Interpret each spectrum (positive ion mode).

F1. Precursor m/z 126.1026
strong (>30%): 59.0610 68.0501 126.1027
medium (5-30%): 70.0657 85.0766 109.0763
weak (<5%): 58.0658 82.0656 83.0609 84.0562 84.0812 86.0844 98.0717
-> The ion is C6H12N3+. Estimated probability 1.00. Eluted at 17.5 min.
Annotated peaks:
126.1027 = precursor
109.0763 = C6H9N2+ (loss of NH3)
85.0766 = C4H9N2+ (loss of C2H3N)
84.0812 = C5H10N+ (loss of CH2N2)
83.0609 = C4H7N2+ (loss of C2H5N)
82.0656 = C5H8N+ (loss of CH4N2)
70.0657 = C4H8N+ (loss of C2H4N2)
68.0501 = C4H6N+ (loss of C2H6N2)
59.0610 = C2H7N2+ (loss of C4H5N)
58.0658 = C3H8N+ (loss of C3H4N2)

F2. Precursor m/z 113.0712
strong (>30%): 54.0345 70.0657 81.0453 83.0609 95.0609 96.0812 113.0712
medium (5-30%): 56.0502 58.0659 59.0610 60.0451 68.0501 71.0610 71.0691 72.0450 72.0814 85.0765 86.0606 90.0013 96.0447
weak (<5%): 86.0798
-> C5H9N2O+; most likely C5H8N2O as [M+H]+. No structure assigned. Estimated probability 0.75. Eluted at 17.5 min.
Structure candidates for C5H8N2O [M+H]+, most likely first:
3-(2-oxoethylamino)propanenitrile, N#CCCNCC=O (0.13)
2H-pyrimidin-1-ylmethanol, OCN1C=CC=NC1 (0.09)
none of these (0.78)
Annotated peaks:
113.0712 = precursor
96.0447 = C5H6NO+ (loss of NH3)
95.0609 = C5H7N2+ (loss of H2O)
86.0606 = C4H8NO+ (loss of HCN)
85.0765 = C4H9N2+ (loss of CO)
83.0609 = C4H7N2+ (loss of CH2O)
81.0453 = C4H5N2+ (loss of CH4O)
72.0450 = C3H6NO+ (loss of C2H3N)
71.0610 = C3H7N2+ (loss of C2H2O)
70.0657 = C4H8N+ (loss of HNCO)
68.0501 = C4H6N+ (loss of CH3NO)
60.0451 = C2H6NO+ (loss of C3H3N)
59.0610 = C2H7N2+ (loss of C3H2O)
58.0659 = C3H8N+ (loss of C2HNO)
56.0502 = C3H6N+ (loss of C2H3NO)
54.0345 = C3H4N+ (loss of C2H5NO)

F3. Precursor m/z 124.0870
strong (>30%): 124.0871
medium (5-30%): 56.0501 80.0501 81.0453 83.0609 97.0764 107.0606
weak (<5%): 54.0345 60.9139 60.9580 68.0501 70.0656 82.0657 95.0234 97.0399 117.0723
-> The ion is C6H10N3+. Estimated probability 1.00. Eluted at 17.5 min.
Annotated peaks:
124.0871 = precursor
107.0606 = C6H7N2+ (loss of NH3)
97.0764 = C5H9N2+ (loss of HCN)
83.0609 = C4H7N2+ (loss of C2H3N)
82.0657 = C5H8N+ (loss of CH2N2)
81.0453 = C4H5N2+ (loss of C2H5N)
80.0501 = C5H6N+ (loss of CH4N2)
70.0656 = C4H8N+ (loss of C2H2N2)
68.0501 = C4H6N+ (loss of C2H4N2)
56.0501 = C3H6N+ (loss of C3H4N2)
54.0345 = C3H4N+ (loss of C3H6N2)

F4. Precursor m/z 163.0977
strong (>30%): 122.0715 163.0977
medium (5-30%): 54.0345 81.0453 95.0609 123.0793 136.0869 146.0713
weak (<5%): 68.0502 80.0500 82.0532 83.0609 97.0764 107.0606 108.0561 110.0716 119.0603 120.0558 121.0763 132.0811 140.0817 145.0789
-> The ion is C8H11N4+. Estimated probability 1.00. Eluted at 17.5 min.
Annotated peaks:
163.0977 = precursor
146.0713 = C8H8N3+ (loss of NH3)
136.0869 = C7H10N3+ (loss of HCN)
123.0793 = C6H9N3+•
122.0715 = C6H8N3+ (loss of C2H3N)
121.0763 = C7H9N2+ (loss of CH2N2)
120.0558 = C6H6N3+ (loss of C2H5N)
119.0603 = C7H7N2+ (loss of CH4N2)
110.0716 = C5H8N3+ (loss of C3H3N)
107.0606 = C6H7N2+ (loss of C2H4N2)
97.0764 = C5H9N2+ (loss of C3H2N2)
95.0609 = C5H7N2+ (loss of C3H4N2)
83.0609 = C4H7N2+ (loss of C4H4N2)
81.0453 = C4H5N2+ (loss of C4H6N2)
80.0500 = C5H6N+ (loss of C3H5N3)
68.0502 = C4H6N+ (loss of C4H5N3)
54.0345 = C3H4N+

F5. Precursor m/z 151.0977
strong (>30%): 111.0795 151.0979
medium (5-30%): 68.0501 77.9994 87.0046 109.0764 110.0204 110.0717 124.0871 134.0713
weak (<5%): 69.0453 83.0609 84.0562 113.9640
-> The ion is C7H11N4+. Estimated probability 1.00. Eluted at 17.5 min.
Annotated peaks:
151.0979 = precursor
134.0713 = C7H8N3+ (loss of NH3)
124.0871 = C6H10N3+ (loss of HCN)
110.0717 = C5H8N3+ (loss of C2H3N)
109.0764 = C6H9N2+ (loss of CH2N2)
83.0609 = C4H7N2+ (loss of C3H4N2)
69.0453 = C3H5N2+ (loss of C4H6N2)
68.0501 = C4H6N+ (loss of C3H5N3)

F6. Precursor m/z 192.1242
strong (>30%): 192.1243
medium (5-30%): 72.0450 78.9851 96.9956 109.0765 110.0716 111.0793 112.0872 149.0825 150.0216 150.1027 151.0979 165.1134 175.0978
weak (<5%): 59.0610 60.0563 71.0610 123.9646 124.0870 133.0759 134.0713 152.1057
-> The ion is C9H14N5+. Estimated probability 1.00. Eluted at 17.5 min.
Annotated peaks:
192.1243 = precursor
175.0978 = C9H11N4+ (loss of NH3)
165.1134 = C8H13N4+ (loss of HCN)
152.1057 = C7H12N4+•
151.0979 = C7H11N4+ (loss of C2H3N)
150.1027 = C8H12N3+ (loss of CH2N2)
149.0825 = C7H9N4+ (loss of C2H5N)
134.0713 = C7H8N3+ (loss of C2H6N2)
133.0759 = C8H9N2+ (loss of CH5N3)
124.0870 = C6H10N3+ (loss of C3H4N2)
112.0872 = C5H10N3+ (loss of C4H4N2)
110.0716 = C5H8N3+ (loss of C4H6N2)
109.0765 = C6H9N2+ (loss of C3H5N3)
71.0610 = C3H7N2+
59.0610 = C2H7N2+

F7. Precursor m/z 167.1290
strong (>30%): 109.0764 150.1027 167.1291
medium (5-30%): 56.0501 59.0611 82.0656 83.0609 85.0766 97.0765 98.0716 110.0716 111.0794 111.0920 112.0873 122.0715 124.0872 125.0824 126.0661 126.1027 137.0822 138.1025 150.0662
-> The ion is C8H15N4+. Estimated probability 0.99. Eluted at 17.6 min.
Annotated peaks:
167.1291 = precursor
150.1027 = C8H12N3+ (loss of NH3)
138.1025 = C7H12N3+ (loss of CH3N)
137.0822 = C6H9N4+ (loss of C2H6)
126.1027 = C6H12N3+ (loss of C2H3N)
125.0824 = C5H9N4+ (loss of C3H6)
124.0872 = C6H10N3+ (loss of C2H5N)
122.0715 = C6H8N3+ (loss of C2H7N)
112.0873 = C5H10N3+ (loss of C3H5N)
111.0920 = C6H11N2+ (loss of C2H4N2)
110.0716 = C5H8N3+ (loss of C3H7N)
109.0764 = C6H9N2+ (loss of C2H6N2)
98.0716 = C4H8N3+ (loss of C4H7N)
97.0765 = C5H9N2+ (loss of C3H6N2)
85.0766 = C4H9N2+ (loss of C4H6N2)
83.0609 = C4H7N2+ (loss of C4H8N2)
82.0656 = C5H8N+ (loss of C3H7N3)
59.0611 = C2H7N2+
56.0501 = C3H6N+

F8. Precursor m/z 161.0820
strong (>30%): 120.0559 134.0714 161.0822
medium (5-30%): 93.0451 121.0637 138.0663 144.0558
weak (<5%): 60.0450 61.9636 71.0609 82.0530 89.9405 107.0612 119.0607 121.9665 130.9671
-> The ion is C8H9N4+. Estimated probability 1.00. Eluted at 17.6 min.
Annotated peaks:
161.0822 = precursor
144.0558 = C8H6N3+ (loss of NH3)
134.0714 = C7H8N3+ (loss of HCN)
121.0637 = C6H7N3+•
120.0559 = C6H6N3+ (loss of C2H3N)
119.0607 = C7H7N2+ (loss of CH2N2)
107.0612 = C6H7N2+ (loss of C2H2N2)
93.0451 = C5H5N2+ (loss of C3H4N2)

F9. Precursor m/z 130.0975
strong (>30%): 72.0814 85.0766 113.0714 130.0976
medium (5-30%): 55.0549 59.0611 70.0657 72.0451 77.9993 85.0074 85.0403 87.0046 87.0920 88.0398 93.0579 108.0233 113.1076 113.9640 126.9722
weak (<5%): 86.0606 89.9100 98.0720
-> The ion is C5H12N3O+. Estimated probability 0.99. Eluted at 17.6 min.
Annotated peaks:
130.0976 = precursor
113.0714 = C5H9N2O+ (loss of NH3)
98.0720 = C4H8N3+ (loss of CH4O)
87.0920 = C4H11N2+ (loss of HNCO)
86.0606 = C4H8NO+ (loss of CH4N2)
85.0766 = C4H9N2+ (loss of CH3NO)
85.0403 = C3H5N2O+ (loss of C2H7N)
72.0814 = C4H10N+ (loss of CH2N2O)
72.0451 = C3H6NO+ (loss of C2H6N2)
70.0657 = C4H8N+ (loss of CH4N2O)
59.0611 = C2H7N2+ (loss of C3H5NO)
55.0549 = C4H7+ (loss of CH5N3O)

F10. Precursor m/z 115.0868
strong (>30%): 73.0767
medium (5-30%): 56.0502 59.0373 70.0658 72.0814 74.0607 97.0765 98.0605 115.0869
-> C5H11N2O+; most likely C5H10N2O as [M+H]+. No structure assigned. Estimated probability 0.91. Eluted at 17.6 min.
Annotated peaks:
115.0869 = precursor
98.0605 = C5H8NO+ (loss of NH3)
97.0765 = C5H9N2+ (loss of H2O)
74.0607 = C3H8NO+ (loss of C2H3N)
73.0767 = C3H9N2+ (loss of C2H2O)
72.0814 = C4H10N+ (loss of HNCO)
70.0658 = C4H8N+ (loss of CH3NO)
56.0502 = C3H6N+ (loss of C2H5NO)

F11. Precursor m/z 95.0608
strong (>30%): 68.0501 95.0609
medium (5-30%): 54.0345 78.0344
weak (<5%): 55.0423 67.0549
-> The ion is C5H7N2+. Class: Organonitrogen compounds. Estimated probability 1.00. Eluted at 17.6 min.
Annotated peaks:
95.0609 = precursor
78.0344 = C5H4N+ (loss of NH3)
68.0501 = C4H6N+ (loss of HCN)
54.0345 = C3H4N+ (loss of C2H3N)

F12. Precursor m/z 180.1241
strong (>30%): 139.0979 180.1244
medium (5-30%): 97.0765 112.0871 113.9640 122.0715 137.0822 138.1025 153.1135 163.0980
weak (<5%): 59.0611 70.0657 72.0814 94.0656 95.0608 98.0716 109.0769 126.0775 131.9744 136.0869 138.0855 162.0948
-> The ion is C8H14N5+. Estimated probability 1.00. Eluted at 17.6 min.
Annotated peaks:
180.1244 = precursor
163.0980 = C8H11N4+ (loss of NH3)
153.1135 = C7H13N4+ (loss of HCN)
139.0979 = C6H11N4+ (loss of C2H3N)
138.1025 = C7H12N3+ (loss of CH2N2)
137.0822 = C6H9N4+ (loss of C2H5N)
136.0869 = C7H10N3+ (loss of CH4N2)
122.0715 = C6H8N3+ (loss of C2H6N2)
112.0871 = C5H10N3+ (loss of C3H4N2)
109.0769 = C6H9N2+ (loss of C2H5N3)
98.0716 = C4H8N3+ (loss of C4H6N2)
97.0765 = C5H9N2+ (loss of C3H5N3)
95.0608 = C5H7N2+ (loss of C3H7N3)
94.0656 = C6H8N+ (loss of C2H6N4)
72.0814 = C4H10N+
70.0657 = C4H8N+
59.0611 = C2H7N2+

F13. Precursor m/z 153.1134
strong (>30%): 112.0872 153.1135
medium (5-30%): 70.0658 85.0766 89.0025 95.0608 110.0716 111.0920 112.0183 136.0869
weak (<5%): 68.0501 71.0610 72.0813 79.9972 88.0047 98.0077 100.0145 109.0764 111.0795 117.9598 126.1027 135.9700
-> The ion is C7H13N4+. Estimated probability 1.00. Eluted at 17.6 min.
Annotated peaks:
153.1135 = precursor
136.0869 = C7H10N3+ (loss of NH3)
126.1027 = C6H12N3+ (loss of HCN)
112.0872 = C5H10N3+ (loss of C2H3N)
111.0920 = C6H11N2+ (loss of CH2N2)
110.0716 = C5H8N3+ (loss of C2H5N)
95.0608 = C5H7N2+ (loss of C2H6N2)
85.0766 = C4H9N2+ (loss of C3H4N2)
72.0813 = C4H10N+ (loss of C3H3N3)
71.0610 = C3H7N2+ (loss of C4H6N2)
70.0658 = C4H8N+ (loss of C3H5N3)

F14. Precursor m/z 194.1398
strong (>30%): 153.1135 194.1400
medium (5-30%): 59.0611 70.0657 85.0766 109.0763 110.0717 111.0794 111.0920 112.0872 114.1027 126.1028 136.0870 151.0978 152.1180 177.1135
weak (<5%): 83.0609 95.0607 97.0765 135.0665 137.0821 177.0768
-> The ion is C9H16N5+. Estimated probability 1.00. Eluted at 17.6 min.
Annotated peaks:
194.1400 = precursor
153.1135 = C7H13N4+ (loss of C2H3N)
152.1180 = C8H14N3+ (loss of CH2N2)
151.0978 = C7H11N4+ (loss of C2H5N)
137.0821 = C6H9N4+ (loss of C3H7N)
136.0870 = C7H10N3+ (loss of C2H6N2)
135.0665 = C6H7N4+ (loss of C3H9N)
126.1028 = C6H12N3+ (loss of C3H4N2)
114.1027 = C5H12N3+ (loss of C4H4N2)
112.0872 = C5H10N3+ (loss of C4H6N2)
111.0920 = C6H11N2+ (loss of C3H5N3)
110.0717 = C5H8N3+ (loss of C4H8N2)
109.0763 = C6H9N2+ (loss of C3H7N3)
97.0765 = C5H9N2+ (loss of C4H7N3)
95.0607 = C5H7N2+ (loss of C4H9N3)
85.0766 = C4H9N2+
83.0609 = C4H7N2+
70.0657 = C4H8N+
59.0611 = C2H7N2+

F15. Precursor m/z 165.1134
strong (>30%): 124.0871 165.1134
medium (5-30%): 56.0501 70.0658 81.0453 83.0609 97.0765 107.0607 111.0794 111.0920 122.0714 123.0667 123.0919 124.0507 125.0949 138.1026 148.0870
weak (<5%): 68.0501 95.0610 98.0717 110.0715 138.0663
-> The ion is C8H13N4+. Estimated probability 1.00. Eluted at 17.6 min.
Annotated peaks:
165.1134 = precursor
148.0870 = C8H10N3+ (loss of NH3)
138.1026 = C7H12N3+ (loss of HCN)
124.0871 = C6H10N3+ (loss of C2H3N)
123.0919 = C7H11N2+ (loss of CH2N2)
123.0667 = C5H7N4+ (loss of C3H6)
122.0714 = C6H8N3+ (loss of C2H5N)
111.0920 = C6H11N2+ (loss of C2H2N2)
110.0715 = C5H8N3+ (loss of C3H5N)
107.0607 = C6H7N2+ (loss of C2H6N2)
98.0717 = C4H8N3+ (loss of C4H5N)
97.0765 = C5H9N2+ (loss of C3H4N2)
95.0610 = C5H7N2+ (loss of C3H6N2)
83.0609 = C4H7N2+ (loss of C4H6N2)
81.0453 = C4H5N2+ (loss of C4H8N2)
70.0658 = C4H8N+ (loss of C4H5N3)
68.0501 = C4H6N+ (loss of C4H7N3)
56.0501 = C3H6N+

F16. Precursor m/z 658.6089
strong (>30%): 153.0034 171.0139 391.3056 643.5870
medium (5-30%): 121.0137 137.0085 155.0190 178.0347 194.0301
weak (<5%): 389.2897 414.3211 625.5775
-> Unassigned. Eluted at 17.6 min.

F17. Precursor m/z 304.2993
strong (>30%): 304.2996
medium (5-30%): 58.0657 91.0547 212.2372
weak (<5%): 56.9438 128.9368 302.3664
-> [M]+ of C21H38N: Benzododecinium, CCCCCCCCCCCC[N+](C)(C)Cc1ccccc1, or an isomer much like it. Estimated probability 0.96. Eluted at 17.6 min.
Structure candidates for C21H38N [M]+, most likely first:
Benzododecinium, CCCCCCCCCCCC[N+](C)(C)Cc1ccccc1 (0.96)
none of these (0.04)
Annotated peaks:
304.2996 = precursor
212.2372 = C14H30N+ (loss of C7H8)
91.0547 = C7H7+
58.0657 = C3H8N+

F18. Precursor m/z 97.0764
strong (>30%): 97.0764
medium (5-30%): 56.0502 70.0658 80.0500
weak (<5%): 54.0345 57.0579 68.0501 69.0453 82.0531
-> The ion is C5H9N2+. Estimated probability 1.00. Eluted at 17.6 min.
Annotated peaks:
97.0764 = precursor
80.0500 = C5H6N+ (loss of NH3)
70.0658 = C4H8N+ (loss of HCN)
69.0453 = C3H5N2+ (loss of C2H4)
68.0501 = C4H6N+ (loss of CH3N)
56.0502 = C3H6N+ (loss of C2H3N)
54.0345 = C3H4N+ (loss of C2H5N)

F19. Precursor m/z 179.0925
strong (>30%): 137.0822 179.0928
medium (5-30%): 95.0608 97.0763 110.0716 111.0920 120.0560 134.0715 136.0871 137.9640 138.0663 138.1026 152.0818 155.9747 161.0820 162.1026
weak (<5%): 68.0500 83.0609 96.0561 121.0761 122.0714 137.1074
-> The ion is C8H11N4O+. Estimated probability 0.96. Eluted at 17.6 min.
Annotated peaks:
179.0928 = precursor
161.0820 = C8H9N4+ (loss of H2O)
152.0818 = C7H10N3O+ (loss of HCN)
138.0663 = C6H8N3O+ (loss of C2H3N)
137.0822 = C6H9N4+ (loss of C2H2O)
136.0871 = C7H10N3+ (loss of HNCO)
134.0715 = C7H8N3+ (loss of CH3NO)
122.0714 = C6H8N3+ (loss of C2H3NO)
121.0761 = C7H9N2+ (loss of CH2N2O)
120.0560 = C6H6N3+ (loss of C2H5NO)
111.0920 = C6H11N2+ (loss of C2N2O)
110.0716 = C5H8N3+ (loss of C3H3NO)
97.0763 = C5H9N2+ (loss of C3H2N2O)
96.0561 = C4H6N3+ (loss of C4H5NO)
95.0608 = C5H7N2+ (loss of C3H4N2O)
83.0609 = C4H7N2+ (loss of C4H4N2O)
68.0500 = C4H6N+

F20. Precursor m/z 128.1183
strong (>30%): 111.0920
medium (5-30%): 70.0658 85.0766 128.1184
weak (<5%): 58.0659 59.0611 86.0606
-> The ion is C6H14N3+. Estimated probability 1.00. Eluted at 17.7 min.
Annotated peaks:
128.1184 = precursor
111.0920 = C6H11N2+ (loss of NH3)
85.0766 = C4H9N2+ (loss of C2H5N)
70.0658 = C4H8N+ (loss of C2H6N2)
58.0659 = C3H8N+ (loss of C3H6N2)

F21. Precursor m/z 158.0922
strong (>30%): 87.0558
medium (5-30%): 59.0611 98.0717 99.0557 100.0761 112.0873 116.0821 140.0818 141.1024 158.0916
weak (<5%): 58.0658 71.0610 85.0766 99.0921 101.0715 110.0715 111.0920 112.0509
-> The ion is C6H12N3O2+. Estimated probability 0.99. Eluted at 17.7 min.
Annotated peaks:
158.0916 = precursor
140.0818 = C6H10N3O+ (loss of H2O)
116.0821 = C4H10N3O+ (loss of C2H2O)
112.0873 = C5H10N3+ (loss of CH2O2)
112.0509 = C4H6N3O+ (loss of C2H6O)
110.0715 = C5H8N3+ (loss of CH4O2)
100.0761 = C5H10NO+ (loss of CH2N2O)
99.0921 = C5H11N2+ (loss of CHNO2)
99.0557 = C4H7N2O+ (loss of C2H5NO)
98.0717 = C4H8N3+ (loss of C2H4O2)
87.0558 = C3H7N2O+ (loss of C3H5NO)
59.0611 = C2H7N2+ (loss of C4H5NO2)
58.0658 = C3H8N+

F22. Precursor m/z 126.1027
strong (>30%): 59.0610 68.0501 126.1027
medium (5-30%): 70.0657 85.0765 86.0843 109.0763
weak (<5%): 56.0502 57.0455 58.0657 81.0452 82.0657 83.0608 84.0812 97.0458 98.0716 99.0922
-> The ion is C6H12N3+. Estimated probability 1.00. Eluted at 17.7 min.
Annotated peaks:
126.1027 = precursor
109.0763 = C6H9N2+ (loss of NH3)
99.0922 = C5H11N2+ (loss of HCN)
98.0716 = C4H8N3+ (loss of C2H4)
85.0765 = C4H9N2+ (loss of C2H3N)
84.0812 = C5H10N+ (loss of CH2N2)
83.0608 = C4H7N2+ (loss of C2H5N)
82.0657 = C5H8N+ (loss of CH4N2)
70.0657 = C4H8N+ (loss of C2H4N2)
68.0501 = C4H6N+ (loss of C2H6N2)
59.0610 = C2H7N2+ (loss of C4H5N)
58.0657 = C3H8N+ (loss of C3H4N2)

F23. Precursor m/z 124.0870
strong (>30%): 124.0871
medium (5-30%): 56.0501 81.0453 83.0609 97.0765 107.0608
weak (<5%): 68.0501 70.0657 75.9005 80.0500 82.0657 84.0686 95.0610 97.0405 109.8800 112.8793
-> The ion is C6H10N3+. Estimated probability 1.00. Eluted at 17.7 min.
Annotated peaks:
124.0871 = precursor
107.0608 = C6H7N2+ (loss of NH3)
97.0765 = C5H9N2+ (loss of HCN)
95.0610 = C5H7N2+ (loss of CH3N)
83.0609 = C4H7N2+ (loss of C2H3N)
82.0657 = C5H8N+ (loss of CH2N2)
81.0453 = C4H5N2+ (loss of C2H5N)
80.0500 = C5H6N+ (loss of CH4N2)
70.0657 = C4H8N+ (loss of C2H2N2)
68.0501 = C4H6N+ (loss of C2H4N2)
56.0501 = C3H6N+ (loss of C3H4N2)

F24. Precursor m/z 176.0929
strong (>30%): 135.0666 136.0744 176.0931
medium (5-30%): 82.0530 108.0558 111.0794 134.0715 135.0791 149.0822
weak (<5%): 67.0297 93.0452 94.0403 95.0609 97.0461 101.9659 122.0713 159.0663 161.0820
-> The ion is C8H10N5+. Another ion of the same compound would help confirm this. Estimated probability 0.97. Eluted at 17.7 min.
Annotated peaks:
176.0931 = precursor
159.0663 = C8H7N4+ (loss of NH3)
149.0822 = C7H9N4+ (loss of HCN)
136.0744 = C6H8N4+•
135.0791 = C7H9N3+•
135.0666 = C6H7N4+ (loss of C2H3N)
134.0715 = C7H8N3+ (loss of CH2N2)
122.0713 = C6H8N3+ (loss of C2H2N2)
108.0558 = C5H6N3+ (loss of C3H4N2)
95.0609 = C5H7N2+ (loss of C3H3N3)
94.0403 = C4H4N3+ (loss of C4H6N2)
93.0452 = C5H5N2+ (loss of C3H5N3)
67.0297 = C3H3N2+

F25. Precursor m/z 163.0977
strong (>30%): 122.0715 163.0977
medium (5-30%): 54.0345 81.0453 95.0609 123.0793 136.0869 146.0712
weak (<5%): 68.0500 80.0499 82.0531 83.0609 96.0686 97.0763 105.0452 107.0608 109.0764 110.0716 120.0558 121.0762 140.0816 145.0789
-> The ion is C8H11N4+. Estimated probability 1.00. Eluted at 17.7 min.
Annotated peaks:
163.0977 = precursor
146.0712 = C8H8N3+ (loss of NH3)
136.0869 = C7H10N3+ (loss of HCN)
123.0793 = C6H9N3+•
122.0715 = C6H8N3+ (loss of C2H3N)
121.0762 = C7H9N2+ (loss of CH2N2)
120.0558 = C6H6N3+ (loss of C2H5N)
110.0716 = C5H8N3+ (loss of C3H3N)
109.0764 = C6H9N2+ (loss of C2H2N2)
107.0608 = C6H7N2+ (loss of C2H4N2)
105.0452 = C6H5N2+ (loss of C2H6N2)
97.0763 = C5H9N2+ (loss of C3H2N2)
95.0609 = C5H7N2+ (loss of C3H4N2)
83.0609 = C4H7N2+ (loss of C4H4N2)
81.0453 = C4H5N2+ (loss of C4H6N2)
80.0499 = C5H6N+ (loss of C3H5N3)
68.0500 = C4H6N+ (loss of C4H5N3)
54.0345 = C3H4N+

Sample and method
Instrument: Q Exactive
This injection: run type: blank; method: C18 reversed phase UPLC, positive mode, Q Exactive
Title: Massive Cotton pos gutcontent faeces
